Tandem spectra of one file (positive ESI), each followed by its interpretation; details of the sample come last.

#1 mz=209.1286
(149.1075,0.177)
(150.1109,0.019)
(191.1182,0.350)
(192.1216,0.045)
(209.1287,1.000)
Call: Peaks explained: 191.1182 C11H15N2O+, 149.1075 C9H13N2+. Ion formula C11H17N2O2+; adduct and structure open. RT = 45 s

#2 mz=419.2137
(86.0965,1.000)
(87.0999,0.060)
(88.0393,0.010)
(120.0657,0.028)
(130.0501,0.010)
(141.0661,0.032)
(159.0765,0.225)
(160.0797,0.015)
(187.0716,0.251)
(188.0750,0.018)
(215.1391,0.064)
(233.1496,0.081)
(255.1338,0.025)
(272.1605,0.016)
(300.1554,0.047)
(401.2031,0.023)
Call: Peaks explained: 300.1554 C13H22N3O5+, 233.1496 C10H21N2O4+, 215.1391 C10H19N2O3+, 187.0716 C7H11N2O4+, 159.0765 C6H11N2O3+, 86.0965 C5H12N+. Likely formula C17H30N4O8 ([M+H]+, ion C17H31N4O8+). Likely class: Polypeptides. RT = 45 s

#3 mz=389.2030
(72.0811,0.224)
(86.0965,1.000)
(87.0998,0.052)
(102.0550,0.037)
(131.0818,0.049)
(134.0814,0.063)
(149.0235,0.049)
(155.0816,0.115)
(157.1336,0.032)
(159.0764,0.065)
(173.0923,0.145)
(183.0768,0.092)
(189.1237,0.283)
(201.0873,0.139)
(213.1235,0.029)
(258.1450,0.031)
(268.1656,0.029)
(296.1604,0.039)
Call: Fragment formulas: 189.1237 C8H17N2O3+, 173.0923 C7H13N2O3+, 86.0965 C5H12N+, 72.0811 C4H10N+. Likely formula C16H28N4O7 ([M+H]+, ion C16H29N4O7+). Likely class: Polypeptides. RT = 46 s

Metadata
Organism: Homo sapiens
Instrument: Q Exactive
Study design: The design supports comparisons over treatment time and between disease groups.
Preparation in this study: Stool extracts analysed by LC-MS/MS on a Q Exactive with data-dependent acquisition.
Clinical group: Crohn's disease
Material: feces
Time: week 2
Study: Untargeted Metabolomics Samples UCSD
Repository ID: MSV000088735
